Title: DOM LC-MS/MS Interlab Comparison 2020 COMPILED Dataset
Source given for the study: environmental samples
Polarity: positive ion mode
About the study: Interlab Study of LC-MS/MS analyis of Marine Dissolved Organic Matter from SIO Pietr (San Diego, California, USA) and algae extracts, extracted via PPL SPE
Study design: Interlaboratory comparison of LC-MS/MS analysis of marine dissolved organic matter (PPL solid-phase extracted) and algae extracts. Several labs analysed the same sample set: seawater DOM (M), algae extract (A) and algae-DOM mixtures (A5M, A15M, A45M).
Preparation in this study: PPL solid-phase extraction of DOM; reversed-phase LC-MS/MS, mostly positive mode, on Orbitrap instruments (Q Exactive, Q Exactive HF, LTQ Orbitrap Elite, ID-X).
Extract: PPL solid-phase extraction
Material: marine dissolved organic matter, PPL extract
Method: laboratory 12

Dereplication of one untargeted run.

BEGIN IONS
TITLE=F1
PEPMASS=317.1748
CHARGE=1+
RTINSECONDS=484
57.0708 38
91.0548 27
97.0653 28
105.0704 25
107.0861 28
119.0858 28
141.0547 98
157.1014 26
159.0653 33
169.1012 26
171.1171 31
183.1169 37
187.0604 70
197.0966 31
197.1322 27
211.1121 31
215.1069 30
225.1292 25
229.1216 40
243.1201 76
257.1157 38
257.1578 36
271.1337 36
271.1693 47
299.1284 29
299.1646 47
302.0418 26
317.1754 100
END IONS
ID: Composition C19H25O4+; not identified further.
Peak assignments: m/z 317.1754 C19H25O4+ precursor; m/z 299.1646 C19H23O3+ loss of H2O; m/z 271.1693 C18H23O2+ loss of CH2O2; m/z 271.1337 C17H19O3+ loss of C2H6O; m/z 225.1292 C16H17O+ loss of C3H8O3; m/z 215.1069 C14H15O2+; m/z 211.1121 C15H15O+; m/z 197.1322 C15H17+; m/z 197.0966 C14H13O+; m/z 183.1169 C14H15+; m/z 171.1171 C13H15+; m/z 169.1012 C13H13+; m/z 159.0653 C7H11O4+; m/z 157.1014 C12H13+; m/z 141.0547 C7H9O3+; m/z 119.0858 C9H11+; m/z 107.0861 C8H11+; m/z 105.0704 C8H9+; m/z 97.0653 C6H9O+; m/z 91.0548 C7H7+; m/z 57.0708 C4H9+

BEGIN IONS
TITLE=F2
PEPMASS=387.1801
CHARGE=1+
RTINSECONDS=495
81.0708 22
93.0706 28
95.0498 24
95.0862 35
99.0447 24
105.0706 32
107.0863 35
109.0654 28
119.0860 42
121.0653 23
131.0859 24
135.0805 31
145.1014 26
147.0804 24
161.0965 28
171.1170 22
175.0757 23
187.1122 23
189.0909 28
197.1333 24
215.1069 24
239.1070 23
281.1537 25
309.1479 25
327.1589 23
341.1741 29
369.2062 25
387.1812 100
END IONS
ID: Composition C22H27O6+; not identified further.
Peak assignments: m/z 387.1812 C22H27O6+ precursor; m/z 341.1741 C21H25O4+ loss of CH2O2; m/z 327.1589 C20H23O4+ loss of C2H4O2; m/z 281.1537 C19H21O2+; m/z 239.1070 C16H15O2+; m/z 215.1069 C14H15O2+; m/z 197.1333 C15H17+; m/z 189.0909 C12H13O2+; m/z 187.1122 C13H15O+; m/z 175.0757 C11H11O2+; m/z 171.1170 C13H15+; m/z 161.0965 C11H13O+; m/z 147.0804 C10H11O+; m/z 145.1014 C11H13+; m/z 135.0805 C9H11O+; m/z 131.0859 C10H11+; m/z 121.0653 C8H9O+; m/z 119.0860 C9H11+; m/z 109.0654 C7H9O+; m/z 107.0863 C8H11+; m/z 105.0706 C8H9+; m/z 99.0447 C5H7O2+; m/z 95.0862 C7H11+; m/z 95.0498 C6H7O+; m/z 93.0706 C7H9+; m/z 81.0708 C6H9+

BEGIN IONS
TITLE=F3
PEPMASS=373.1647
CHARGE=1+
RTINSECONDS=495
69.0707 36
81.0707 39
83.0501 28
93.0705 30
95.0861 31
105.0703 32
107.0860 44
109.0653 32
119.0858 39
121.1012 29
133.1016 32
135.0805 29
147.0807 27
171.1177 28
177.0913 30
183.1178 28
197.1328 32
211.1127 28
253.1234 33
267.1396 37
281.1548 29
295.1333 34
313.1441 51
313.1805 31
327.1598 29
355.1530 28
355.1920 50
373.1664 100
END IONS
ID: Composition C21H25O6+; not identified further.
Peak assignments: m/z 373.1664 C21H25O6+ precursor; m/z 327.1598 C20H23O4+ loss of CH2O2; m/z 313.1441 C19H21O4+ loss of C2H4O2; m/z 295.1333 C19H19O3+ loss of C2H6O3; m/z 281.1548 C19H21O2+ loss of C2H4O4; m/z 267.1396 C18H19O2+; m/z 253.1234 C17H17O2+; m/z 211.1127 C15H15O+; m/z 197.1328 C15H17+; m/z 183.1178 C14H15+; m/z 177.0913 C11H13O2+; m/z 171.1177 C13H15+; m/z 147.0807 C10H11O+; m/z 135.0805 C9H11O+; m/z 119.0858 C9H11+; m/z 109.0653 C7H9O+; m/z 107.0860 C8H11+; m/z 105.0703 C8H9+; m/z 95.0861 C7H11+; m/z 93.0705 C7H9+; m/z 83.0501 C5H7O+; m/z 81.0707 C6H9+; m/z 69.0707 C5H9+

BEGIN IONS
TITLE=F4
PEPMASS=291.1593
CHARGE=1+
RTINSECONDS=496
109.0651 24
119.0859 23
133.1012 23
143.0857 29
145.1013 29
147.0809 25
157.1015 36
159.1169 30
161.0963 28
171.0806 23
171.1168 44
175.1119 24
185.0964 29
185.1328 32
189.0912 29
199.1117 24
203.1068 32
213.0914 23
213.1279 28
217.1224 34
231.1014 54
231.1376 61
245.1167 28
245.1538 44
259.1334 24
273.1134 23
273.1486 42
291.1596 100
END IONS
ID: Composition C17H23O4+; not identified further.
Peak assignments: m/z 291.1596 C17H23O4+ precursor; m/z 273.1486 C17H21O3+ loss of H2O; m/z 259.1334 C16H19O3+ loss of CH4O; m/z 245.1538 C16H21O2+ loss of CH2O2; m/z 231.1376 C15H19O2+ loss of C2H4O2; m/z 231.1014 C14H15O3+ loss of C3H8O; m/z 217.1224 C14H17O2+ loss of C3H6O2; m/z 213.1279 C15H17O+ loss of C2H6O3; m/z 213.0914 C14H13O2+ loss of C3H10O2; m/z 203.1068 C13H15O2+ loss of C4H8O2; m/z 199.1117 C14H15O+ loss of C3H8O3; m/z 189.0912 C12H13O2+; m/z 185.1328 C14H17+; m/z 185.0964 C13H13O+; m/z 175.1119 C12H15O+; m/z 171.1168 C13H15+; m/z 171.0806 C12H11O+; m/z 161.0963 C11H13O+; m/z 159.1169 C12H15+; m/z 157.1015 C12H13+; m/z 147.0809 C10H11O+; m/z 145.1013 C11H13+; m/z 143.0857 C11H11+; m/z 119.0859 C9H11+; m/z 109.0651 C7H9O+

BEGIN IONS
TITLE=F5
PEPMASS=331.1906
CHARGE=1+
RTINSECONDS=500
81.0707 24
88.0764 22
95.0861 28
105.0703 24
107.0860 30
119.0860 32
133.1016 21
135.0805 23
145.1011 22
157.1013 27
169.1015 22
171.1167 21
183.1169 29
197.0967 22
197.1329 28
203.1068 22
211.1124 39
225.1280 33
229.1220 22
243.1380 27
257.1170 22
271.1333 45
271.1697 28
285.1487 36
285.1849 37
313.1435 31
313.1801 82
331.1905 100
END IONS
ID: Composition C20H27O4+; not identified further.
Peak assignments: m/z 331.1905 C20H27O4+ precursor; m/z 313.1801 C20H25O3+ loss of H2O; m/z 285.1849 C19H25O2+ loss of CH2O2; m/z 285.1487 C18H21O3+ loss of C2H6O; m/z 271.1697 C18H23O2+ loss of C2H4O2; m/z 271.1333 C17H19O3+ loss of C3H8O; m/z 257.1170 C16H17O3+ loss of C4H10O; m/z 243.1380 C16H19O2+ loss of C4H8O2; m/z 229.1220 C15H17O2+; m/z 225.1280 C16H17O+; m/z 211.1124 C15H15O+; m/z 203.1068 C13H15O2+; m/z 197.1329 C15H17+; m/z 197.0967 C14H13O+; m/z 183.1169 C14H15+; m/z 171.1167 C13H15+; m/z 169.1015 C13H13+; m/z 157.1013 C12H13+; m/z 145.1011 C11H13+; m/z 135.0805 C9H11O+; m/z 119.0860 C9H11+; m/z 107.0860 C8H11+; m/z 105.0703 C8H9+; m/z 95.0861 C7H11+; m/z 81.0707 C6H9+

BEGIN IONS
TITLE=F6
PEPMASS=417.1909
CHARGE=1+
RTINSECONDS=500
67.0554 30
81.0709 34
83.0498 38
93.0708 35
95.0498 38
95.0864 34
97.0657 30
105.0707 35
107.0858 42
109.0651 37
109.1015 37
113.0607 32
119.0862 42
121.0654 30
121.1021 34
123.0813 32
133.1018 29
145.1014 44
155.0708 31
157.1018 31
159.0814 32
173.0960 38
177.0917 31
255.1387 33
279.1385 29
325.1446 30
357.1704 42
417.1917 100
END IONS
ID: Composition C23H29O7+; not identified further.
Structure candidates for C23H28O7 [M+H]+, most likely first: COC1=C(C)C2CC(=O)OC3CC4C(C)C=C(OC(C)=O)C(=O)C4(C)C(C1=O)C32C (26%); COC(=O)C1C2C(=O)C3C(C(=O)OC)C4(C)C=C(C)C3(O4)C(C)C23OC1(C)C=C3C (3%); COC(=O)C1CC(OC(C)=O)C(=O)C2C3(C)CC(c4ccoc4)OC=C3CCC12C (3%); none of these (68%)
Peak assignments: m/z 417.1917 C23H29O7+ precursor; m/z 357.1704 C21H25O5+ loss of C2H4O2; m/z 325.1446 C20H21O4+ loss of C3H8O3; m/z 279.1385 C19H19O2+; m/z 255.1387 C17H19O2+; m/z 177.0917 C11H13O2+; m/z 173.0960 C12H13O+; m/z 159.0814 C11H11O+; m/z 157.1018 C12H13+; m/z 155.0708 C8H11O3+; m/z 145.1014 C11H13+; m/z 121.0654 C8H9O+; m/z 119.0862 C9H11+; m/z 113.0607 C6H9O2+; m/z 109.1015 C8H13+; m/z 109.0651 C7H9O+; m/z 107.0858 C8H11+; m/z 105.0707 C8H9+; m/z 97.0657 C6H9O+; m/z 95.0864 C7H11+; m/z 95.0498 C6H7O+; m/z 93.0708 C7H9+; m/z 83.0498 C5H7O+; m/z 81.0709 C6H9+; m/z 67.0554 C5H7+

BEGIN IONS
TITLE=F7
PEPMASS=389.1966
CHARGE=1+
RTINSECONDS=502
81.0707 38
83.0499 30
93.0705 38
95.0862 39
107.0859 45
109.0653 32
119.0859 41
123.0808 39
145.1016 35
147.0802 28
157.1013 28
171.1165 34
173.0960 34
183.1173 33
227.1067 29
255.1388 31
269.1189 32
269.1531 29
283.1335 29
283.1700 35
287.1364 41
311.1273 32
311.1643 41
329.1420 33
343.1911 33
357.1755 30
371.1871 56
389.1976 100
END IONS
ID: Composition C22H29O6+; not identified further.
Peak assignments: m/z 389.1976 C22H29O6+ precursor; m/z 371.1871 C22H27O5+ loss of H2O; m/z 343.1911 C21H27O4+ loss of CH2O2; m/z 311.1643 C20H23O3+ loss of C2H6O3; m/z 311.1273 C19H19O4+ loss of C3H10O2; m/z 283.1700 C19H23O2+; m/z 283.1335 C18H19O3+; m/z 269.1189 C17H17O3+; m/z 255.1388 C17H19O2+; m/z 227.1067 C15H15O2+; m/z 183.1173 C14H15+; m/z 173.0960 C12H13O+; m/z 171.1165 C13H15+; m/z 157.1013 C12H13+; m/z 147.0802 C10H11O+; m/z 145.1016 C11H13+; m/z 119.0859 C9H11+; m/z 109.0653 C7H9O+; m/z 107.0859 C8H11+; m/z 95.0862 C7H11+; m/z 93.0705 C7H9+; m/z 83.0499 C5H7O+; m/z 81.0707 C6H9+

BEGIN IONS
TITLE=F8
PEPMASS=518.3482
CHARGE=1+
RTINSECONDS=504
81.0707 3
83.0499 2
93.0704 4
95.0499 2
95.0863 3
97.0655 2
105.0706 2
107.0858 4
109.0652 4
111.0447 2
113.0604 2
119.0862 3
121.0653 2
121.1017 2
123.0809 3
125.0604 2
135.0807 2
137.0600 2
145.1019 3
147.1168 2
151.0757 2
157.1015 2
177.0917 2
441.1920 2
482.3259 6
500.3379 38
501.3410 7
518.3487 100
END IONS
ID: Best ion formula, uncertain: C30H48NO6+.
Peak assignments: m/z 518.3487 C30H48NO6+ precursor; m/z 500.3379 C30H46NO5+ loss of H2O; m/z 482.3259 C30H44NO4+ loss of 2 H2O; m/z 177.0917 C11H13O2+; m/z 157.1015 C12H13+; m/z 151.0757 C9H11O2+; m/z 147.1168 C11H15+; m/z 145.1019 C11H13+; m/z 137.0600 C8H9O2+; m/z 135.0807 C9H11O+; m/z 125.0604 C7H9O2+; m/z 121.0653 C8H9O+; m/z 119.0862 C9H11+; m/z 113.0604 C6H9O2+; m/z 111.0447 C6H7O2+; m/z 109.0652 C7H9O+; m/z 107.0858 C8H11+; m/z 105.0706 C8H9+; m/z 97.0655 C6H9O+; m/z 95.0863 C7H11+; m/z 95.0499 C6H7O+; m/z 93.0704 C7H9+; m/z 83.0499 C5H7O+; m/z 81.0707 C6H9+

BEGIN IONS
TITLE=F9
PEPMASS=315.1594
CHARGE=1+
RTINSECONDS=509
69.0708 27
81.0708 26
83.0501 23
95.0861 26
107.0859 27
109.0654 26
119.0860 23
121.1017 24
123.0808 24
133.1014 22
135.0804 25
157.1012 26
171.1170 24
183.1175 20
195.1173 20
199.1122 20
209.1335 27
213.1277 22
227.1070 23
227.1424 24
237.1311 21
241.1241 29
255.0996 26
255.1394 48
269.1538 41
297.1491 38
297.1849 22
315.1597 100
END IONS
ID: Composition C19H23O4+; not identified further.
Peak assignments: m/z 315.1597 C19H23O4+ precursor; m/z 297.1491 C19H21O3+ loss of H2O; m/z 269.1538 C18H21O2+ loss of CH2O2; m/z 255.1394 C17H19O2+ loss of C2H4O2; m/z 241.1241 C16H17O2+ loss of C3H6O2; m/z 227.1070 C15H15O2+ loss of C4H8O2; m/z 213.1277 C15H17O+; m/z 209.1335 C16H17+; m/z 199.1122 C14H15O+; m/z 195.1173 C15H15+; m/z 183.1175 C14H15+; m/z 171.1170 C13H15+; m/z 157.1012 C12H13+; m/z 135.0804 C9H11O+; m/z 119.0860 C9H11+; m/z 109.0654 C7H9O+; m/z 107.0859 C8H11+; m/z 95.0861 C7H11+; m/z 83.0501 C5H7O+; m/z 81.0708 C6H9+; m/z 69.0708 C5H9+

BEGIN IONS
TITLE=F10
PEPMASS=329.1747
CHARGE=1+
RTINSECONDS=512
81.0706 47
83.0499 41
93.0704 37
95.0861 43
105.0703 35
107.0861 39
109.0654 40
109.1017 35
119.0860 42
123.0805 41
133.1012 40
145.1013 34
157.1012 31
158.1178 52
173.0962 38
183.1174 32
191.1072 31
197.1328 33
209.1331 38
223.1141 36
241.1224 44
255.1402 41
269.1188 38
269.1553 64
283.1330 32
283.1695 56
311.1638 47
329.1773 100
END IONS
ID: Composition C20H25O4+; not identified further.
Peak assignments: m/z 329.1773 C20H25O4+ precursor; m/z 311.1638 C20H23O3+ loss of H2O; m/z 283.1695 C19H23O2+ loss of CH2O2; m/z 283.1330 C18H19O3+ loss of C2H6O; m/z 269.1553 C18H21O2+ loss of C2H4O2; m/z 269.1188 C17H17O3+ loss of C3H8O; m/z 255.1402 C17H19O2+ loss of C3H6O2; m/z 241.1224 C16H17O2+ loss of C4H8O2; m/z 209.1331 C16H17+; m/z 197.1328 C15H17+; m/z 191.1072 C12H15O2+; m/z 183.1174 C14H15+; m/z 173.0962 C12H13O+; m/z 157.1012 C12H13+; m/z 145.1013 C11H13+; m/z 119.0860 C9H11+; m/z 109.1017 C8H13+; m/z 109.0654 C7H9O+; m/z 107.0861 C8H11+; m/z 105.0703 C8H9+; m/z 95.0861 C7H11+; m/z 93.0704 C7H9+; m/z 83.0499 C5H7O+; m/z 81.0706 C6H9+

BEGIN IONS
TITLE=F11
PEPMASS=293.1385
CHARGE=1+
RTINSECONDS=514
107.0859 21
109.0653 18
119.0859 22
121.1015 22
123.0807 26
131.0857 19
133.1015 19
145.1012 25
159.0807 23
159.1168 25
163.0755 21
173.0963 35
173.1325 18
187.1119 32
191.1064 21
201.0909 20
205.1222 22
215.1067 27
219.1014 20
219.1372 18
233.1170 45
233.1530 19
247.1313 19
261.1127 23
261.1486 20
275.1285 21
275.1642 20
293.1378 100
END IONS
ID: Composition C16H21O5+; not identified further.
Peak assignments: m/z 293.1378 C16H21O5+ precursor; m/z 275.1285 C16H19O4+ loss of H2O; m/z 261.1127 C15H17O4+ loss of CH4O; m/z 233.1170 C14H17O3+ loss of C2H4O2; m/z 219.1014 C13H15O3+ loss of C3H6O2; m/z 215.1067 C14H15O2+ loss of C2H6O3; m/z 205.1222 C13H17O2+ loss of C3H4O3; m/z 201.0909 C13H13O2+ loss of C3H8O3; m/z 191.1064 C12H15O2+; m/z 187.1119 C13H15O+; m/z 173.1325 C13H17+; m/z 173.0963 C12H13O+; m/z 163.0755 C10H11O2+; m/z 159.1168 C12H15+; m/z 159.0807 C11H11O+; m/z 145.1012 C11H13+; m/z 131.0857 C10H11+; m/z 119.0859 C9H11+; m/z 109.0653 C7H9O+; m/z 107.0859 C8H11+

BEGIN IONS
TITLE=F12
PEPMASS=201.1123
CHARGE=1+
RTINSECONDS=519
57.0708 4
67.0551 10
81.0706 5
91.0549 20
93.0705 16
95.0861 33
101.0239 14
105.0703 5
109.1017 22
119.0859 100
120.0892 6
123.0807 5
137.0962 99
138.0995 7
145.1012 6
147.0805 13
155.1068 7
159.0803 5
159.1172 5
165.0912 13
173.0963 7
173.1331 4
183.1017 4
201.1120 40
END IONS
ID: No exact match. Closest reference: Azelaic acid, O=C(O)CCCCCCCC(=O)O ([M+H]+ 189.1121), shifted by +12.0000 (+C). Ion C10H17O4+, neutral C10H16O4. The formula is firmer than the structure.
Peak assignments: m/z 201.1120 C10H17O4+ precursor; m/z 183.1017 C10H15O3+ loss of H2O; m/z 165.0912 C10H13O2+ loss of 2 H2O; m/z 155.1068 C9H15O2+ loss of CH2O2; m/z 147.0805 C10H11O+ loss of 3 H2O; m/z 137.0962 C9H13O+ loss of CH2O2 + H2O; m/z 119.0859 C9H11+ loss of CH6O4; m/z 109.1017 C8H13+ loss of C2H4O4; m/z 105.0703 C8H9+ loss of C2H8O4; m/z 95.0861 C7H11+; m/z 93.0705 C7H9+; m/z 91.0549 C7H7+; m/z 81.0706 C6H9+; m/z 67.0551 C5H7+

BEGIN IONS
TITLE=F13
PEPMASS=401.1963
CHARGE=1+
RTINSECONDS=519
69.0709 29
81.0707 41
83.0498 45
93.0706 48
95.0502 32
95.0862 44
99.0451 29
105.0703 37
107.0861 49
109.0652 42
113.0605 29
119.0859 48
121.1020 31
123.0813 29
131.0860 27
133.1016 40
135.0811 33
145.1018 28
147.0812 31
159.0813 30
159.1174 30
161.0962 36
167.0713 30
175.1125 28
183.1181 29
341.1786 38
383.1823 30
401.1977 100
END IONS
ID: Composition C23H29O6+; not identified further.
Peak assignments: m/z 401.1977 C23H29O6+ precursor; m/z 183.1181 C14H15+; m/z 175.1125 C12H15O+; m/z 167.0713 C9H11O3+; m/z 161.0962 C11H13O+; m/z 159.1174 C12H15+; m/z 159.0813 C11H11O+; m/z 147.0812 C10H11O+; m/z 145.1018 C11H13+; m/z 135.0811 C9H11O+; m/z 131.0860 C10H11+; m/z 119.0859 C9H11+; m/z 113.0605 C6H9O2+; m/z 109.0652 C7H9O+; m/z 107.0861 C8H11+; m/z 105.0703 C8H9+; m/z 99.0451 C5H7O2+; m/z 95.0862 C7H11+; m/z 95.0502 C6H7O+; m/z 93.0706 C7H9+; m/z 83.0498 C5H7O+; m/z 81.0707 C6H9+; m/z 69.0709 C5H9+

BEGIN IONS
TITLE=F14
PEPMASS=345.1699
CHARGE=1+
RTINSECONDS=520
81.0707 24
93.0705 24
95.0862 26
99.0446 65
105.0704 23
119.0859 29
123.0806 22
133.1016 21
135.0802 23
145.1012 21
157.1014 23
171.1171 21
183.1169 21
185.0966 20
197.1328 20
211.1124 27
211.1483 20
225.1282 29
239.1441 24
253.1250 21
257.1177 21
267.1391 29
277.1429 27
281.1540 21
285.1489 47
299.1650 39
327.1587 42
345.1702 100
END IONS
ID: Composition C20H25O5+; not identified further.
Peak assignments: m/z 345.1702 C20H25O5+ precursor; m/z 327.1587 C20H23O4+ loss of H2O; m/z 299.1650 C19H23O3+ loss of CH2O2; m/z 285.1489 C18H21O3+ loss of C2H4O2; m/z 281.1540 C19H21O2+ loss of CH2O2 + H2O; m/z 267.1391 C18H19O2+ loss of C2H6O3; m/z 257.1177 C16H17O3+ loss of C4H8O2; m/z 239.1441 C17H19O+; m/z 225.1282 C16H17O+; m/z 211.1483 C16H19+; m/z 211.1124 C15H15O+; m/z 197.1328 C15H17+; m/z 185.0966 C13H13O+; m/z 183.1169 C14H15+; m/z 171.1171 C13H15+; m/z 157.1014 C12H13+; m/z 145.1012 C11H13+; m/z 135.0802 C9H11O+; m/z 119.0859 C9H11+; m/z 105.0704 C8H9+; m/z 99.0446 C5H7O2+; m/z 95.0862 C7H11+; m/z 93.0705 C7H9+; m/z 81.0707 C6H9+

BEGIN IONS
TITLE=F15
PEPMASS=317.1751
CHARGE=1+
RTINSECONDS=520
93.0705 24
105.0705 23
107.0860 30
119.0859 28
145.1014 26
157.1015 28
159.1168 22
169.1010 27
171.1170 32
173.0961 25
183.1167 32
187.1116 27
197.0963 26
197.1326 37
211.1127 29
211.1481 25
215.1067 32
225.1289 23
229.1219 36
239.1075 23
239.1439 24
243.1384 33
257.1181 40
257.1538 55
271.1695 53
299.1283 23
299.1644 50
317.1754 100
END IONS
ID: Composition C19H25O4+; not identified further.
Peak assignments: m/z 317.1754 C19H25O4+ precursor; m/z 299.1644 C19H23O3+ loss of H2O; m/z 271.1695 C18H23O2+ loss of CH2O2; m/z 257.1538 C17H21O2+ loss of C2H4O2; m/z 257.1181 C16H17O3+ loss of C3H8O; m/z 243.1384 C16H19O2+ loss of C3H6O2; m/z 239.1439 C17H19O+ loss of C2H6O3; m/z 239.1075 C16H15O2+ loss of C3H10O2; m/z 229.1219 C15H17O2+ loss of C4H8O2; m/z 225.1289 C16H17O+ loss of C3H8O3; m/z 215.1067 C14H15O2+; m/z 211.1481 C16H19+; m/z 211.1127 C15H15O+; m/z 197.1326 C15H17+; m/z 197.0963 C14H13O+; m/z 187.1116 C13H15O+; m/z 183.1167 C14H15+; m/z 173.0961 C12H13O+; m/z 171.1170 C13H15+; m/z 169.1010 C13H13+; m/z 159.1168 C12H15+; m/z 157.1015 C12H13+; m/z 145.1014 C11H13+; m/z 119.0859 C9H11+; m/z 107.0860 C8H11+; m/z 105.0705 C8H9+; m/z 93.0705 C7H9+

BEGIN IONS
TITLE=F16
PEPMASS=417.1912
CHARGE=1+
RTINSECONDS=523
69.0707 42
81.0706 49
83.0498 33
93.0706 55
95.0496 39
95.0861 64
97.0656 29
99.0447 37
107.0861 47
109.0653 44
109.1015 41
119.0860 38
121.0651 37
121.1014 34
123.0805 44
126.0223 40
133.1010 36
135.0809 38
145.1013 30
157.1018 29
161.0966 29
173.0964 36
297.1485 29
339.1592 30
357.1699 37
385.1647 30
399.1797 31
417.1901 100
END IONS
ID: Composition C23H29O7+; not identified further.
Peak assignments: m/z 417.1901 C23H29O7+ precursor; m/z 399.1797 C23H27O6+ loss of H2O; m/z 385.1647 C22H25O6+ loss of CH4O; m/z 357.1699 C21H25O5+ loss of C2H4O2; m/z 339.1592 C21H23O4+ loss of C2H6O3; m/z 297.1485 C19H21O3+; m/z 173.0964 C12H13O+; m/z 161.0966 C11H13O+; m/z 157.1018 C12H13+; m/z 145.1013 C11H13+; m/z 135.0809 C9H11O+; m/z 121.0651 C8H9O+; m/z 119.0860 C9H11+; m/z 109.1015 C8H13+; m/z 109.0653 C7H9O+; m/z 107.0861 C8H11+; m/z 99.0447 C5H7O2+; m/z 97.0656 C6H9O+; m/z 95.0861 C7H11+; m/z 95.0496 C6H7O+; m/z 93.0706 C7H9+; m/z 83.0498 C5H7O+; m/z 81.0706 C6H9+; m/z 69.0707 C5H9+

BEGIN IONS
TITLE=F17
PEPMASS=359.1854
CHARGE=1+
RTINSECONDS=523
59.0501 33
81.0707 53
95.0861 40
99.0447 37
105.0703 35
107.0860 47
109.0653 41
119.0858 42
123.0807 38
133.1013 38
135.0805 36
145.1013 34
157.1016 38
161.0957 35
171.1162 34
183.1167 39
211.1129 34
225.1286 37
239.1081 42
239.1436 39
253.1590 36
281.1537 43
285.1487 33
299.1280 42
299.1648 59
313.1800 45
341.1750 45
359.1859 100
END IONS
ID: Composition C21H27O5+; not identified further.
Peak assignments: m/z 359.1859 C21H27O5+ precursor; m/z 341.1750 C21H25O4+ loss of H2O; m/z 313.1800 C20H25O3+ loss of CH2O2; m/z 299.1648 C19H23O3+ loss of C2H4O2; m/z 299.1280 C18H19O4+ loss of C3H8O; m/z 285.1487 C18H21O3+ loss of C3H6O2; m/z 281.1537 C19H21O2+ loss of C2H6O3; m/z 253.1590 C18H21O+; m/z 239.1436 C17H19O+; m/z 239.1081 C16H15O2+; m/z 225.1286 C16H17O+; m/z 211.1129 C15H15O+; m/z 183.1167 C14H15+; m/z 161.0957 C11H13O+; m/z 157.1016 C12H13+; m/z 145.1013 C11H13+; m/z 135.0805 C9H11O+; m/z 119.0858 C9H11+; m/z 109.0653 C7H9O+; m/z 107.0860 C8H11+; m/z 105.0703 C8H9+; m/z 99.0447 C5H7O2+; m/z 95.0861 C7H11+; m/z 81.0707 C6H9+; m/z 59.0501 C3H7O+

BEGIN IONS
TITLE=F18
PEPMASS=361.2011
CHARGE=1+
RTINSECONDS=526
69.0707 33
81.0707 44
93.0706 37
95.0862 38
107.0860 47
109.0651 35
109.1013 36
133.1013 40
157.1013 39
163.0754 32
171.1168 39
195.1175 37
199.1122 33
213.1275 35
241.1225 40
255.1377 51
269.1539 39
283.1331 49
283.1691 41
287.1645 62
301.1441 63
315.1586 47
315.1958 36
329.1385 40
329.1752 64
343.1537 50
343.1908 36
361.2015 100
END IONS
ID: Composition C21H29O5+; not identified further.
Peak assignments: m/z 361.2015 C21H29O5+ precursor; m/z 343.1908 C21H27O4+ loss of H2O; m/z 329.1752 C20H25O4+ loss of CH4O; m/z 315.1958 C20H27O3+ loss of CH2O2; m/z 315.1586 C19H23O4+ loss of C2H6O; m/z 301.1441 C18H21O4+ loss of C3H8O; m/z 287.1645 C18H23O3+ loss of C3H6O2; m/z 283.1691 C19H23O2+ loss of C2H6O3; m/z 283.1331 C18H19O3+ loss of C3H10O2; m/z 269.1539 C18H21O2+ loss of C3H8O3; m/z 255.1377 C17H19O2+; m/z 241.1225 C16H17O2+; m/z 213.1275 C15H17O+; m/z 199.1122 C14H15O+; m/z 195.1175 C15H15+; m/z 171.1168 C13H15+; m/z 163.0754 C10H11O2+; m/z 157.1013 C12H13+; m/z 109.1013 C8H13+; m/z 109.0651 C7H9O+; m/z 107.0860 C8H11+; m/z 95.0862 C7H11+; m/z 93.0706 C7H9+; m/z 81.0707 C6H9+; m/z 69.0707 C5H9+

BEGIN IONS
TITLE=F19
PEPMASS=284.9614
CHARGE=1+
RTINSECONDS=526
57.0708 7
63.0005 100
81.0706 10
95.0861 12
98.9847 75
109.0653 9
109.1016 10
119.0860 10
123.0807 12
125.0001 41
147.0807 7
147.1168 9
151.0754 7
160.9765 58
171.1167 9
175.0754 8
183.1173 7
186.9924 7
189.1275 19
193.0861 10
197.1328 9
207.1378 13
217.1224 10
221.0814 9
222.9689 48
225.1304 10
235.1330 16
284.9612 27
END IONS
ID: C6H13Cl3O4P+; most likely C6H12Cl3O4P as [M+H]+. No structure assigned.
Structure candidates for C6H12Cl3O4P [M+H]+, most likely first: Tris(2-chloroethyl) phosphate, O=P(OCCCl)(OCCCl)OCCCl (35%); none of these (65%)
Peak assignments: m/z 284.9612 C6H13Cl3O4P+ precursor; m/z 81.0706 C6H9+; m/z 57.0708 C4H9+

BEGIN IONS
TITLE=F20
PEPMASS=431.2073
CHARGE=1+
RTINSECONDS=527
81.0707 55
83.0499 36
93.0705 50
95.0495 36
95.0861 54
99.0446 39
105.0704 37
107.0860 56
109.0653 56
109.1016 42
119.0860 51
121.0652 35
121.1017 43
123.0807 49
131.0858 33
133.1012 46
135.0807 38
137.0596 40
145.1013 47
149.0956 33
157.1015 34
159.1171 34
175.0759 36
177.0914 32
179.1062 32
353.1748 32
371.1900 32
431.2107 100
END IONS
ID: Composition C24H31O7+; not identified further.
Peak assignments: m/z 431.2107 C24H31O7+ precursor; m/z 353.1748 C22H25O4+ loss of C2H6O3; m/z 177.0914 C11H13O2+; m/z 175.0759 C11H11O2+; m/z 159.1171 C12H15+; m/z 157.1015 C12H13+; m/z 145.1013 C11H13+; m/z 137.0596 C8H9O2+; m/z 135.0807 C9H11O+; m/z 131.0858 C10H11+; m/z 121.0652 C8H9O+; m/z 119.0860 C9H11+; m/z 109.1016 C8H13+; m/z 109.0653 C7H9O+; m/z 107.0860 C8H11+; m/z 105.0704 C8H9+; m/z 99.0446 C5H7O2+; m/z 95.0861 C7H11+; m/z 95.0495 C6H7O+; m/z 93.0705 C7H9+; m/z 83.0499 C5H7O+; m/z 81.0707 C6H9+

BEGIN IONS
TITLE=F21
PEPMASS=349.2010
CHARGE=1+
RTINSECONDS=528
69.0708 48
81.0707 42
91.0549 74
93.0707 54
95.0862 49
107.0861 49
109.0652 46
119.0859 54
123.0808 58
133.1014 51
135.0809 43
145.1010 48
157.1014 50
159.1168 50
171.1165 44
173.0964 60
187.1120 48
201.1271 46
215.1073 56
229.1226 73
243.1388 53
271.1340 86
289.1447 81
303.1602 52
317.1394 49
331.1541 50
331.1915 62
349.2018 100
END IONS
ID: Composition C20H29O5+; not identified further.
Peak assignments: m/z 349.2018 C20H29O5+ precursor; m/z 331.1915 C20H27O4+ loss of H2O; m/z 303.1602 C18H23O4+ loss of C2H6O; m/z 289.1447 C17H21O4+ loss of C3H8O; m/z 271.1340 C17H19O3+ loss of C3H10O2; m/z 243.1388 C16H19O2+; m/z 229.1226 C15H17O2+; m/z 215.1073 C14H15O2+; m/z 201.1271 C14H17O+; m/z 187.1120 C13H15O+; m/z 173.0964 C12H13O+; m/z 171.1165 C13H15+; m/z 159.1168 C12H15+; m/z 157.1014 C12H13+; m/z 145.1010 C11H13+; m/z 135.0809 C9H11O+; m/z 119.0859 C9H11+; m/z 109.0652 C7H9O+; m/z 107.0861 C8H11+; m/z 95.0862 C7H11+; m/z 93.0707 C7H9+; m/z 91.0549 C7H7+; m/z 81.0707 C6H9+; m/z 69.0708 C5H9+

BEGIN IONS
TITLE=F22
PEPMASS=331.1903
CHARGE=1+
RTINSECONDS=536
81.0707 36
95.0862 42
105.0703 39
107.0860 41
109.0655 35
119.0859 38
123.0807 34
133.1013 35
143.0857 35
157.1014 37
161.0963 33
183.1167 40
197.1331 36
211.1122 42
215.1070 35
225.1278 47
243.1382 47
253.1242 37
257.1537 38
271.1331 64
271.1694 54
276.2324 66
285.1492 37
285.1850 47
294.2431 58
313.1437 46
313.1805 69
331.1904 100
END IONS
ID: Composition C20H27O4+; not identified further.
Peak assignments: m/z 331.1904 C20H27O4+ precursor; m/z 313.1805 C20H25O3+ loss of H2O; m/z 285.1850 C19H25O2+ loss of CH2O2; m/z 285.1492 C18H21O3+ loss of C2H6O; m/z 271.1694 C18H23O2+ loss of C2H4O2; m/z 271.1331 C17H19O3+ loss of C3H8O; m/z 257.1537 C17H21O2+ loss of C3H6O2; m/z 253.1242 C17H17O2+ loss of C3H10O2; m/z 243.1382 C16H19O2+ loss of C4H8O2; m/z 225.1278 C16H17O+; m/z 215.1070 C14H15O2+; m/z 211.1122 C15H15O+; m/z 197.1331 C15H17+; m/z 183.1167 C14H15+; m/z 161.0963 C11H13O+; m/z 157.1014 C12H13+; m/z 143.0857 C11H11+; m/z 119.0859 C9H11+; m/z 109.0655 C7H9O+; m/z 107.0860 C8H11+; m/z 105.0703 C8H9+; m/z 95.0862 C7H11+; m/z 81.0707 C6H9+
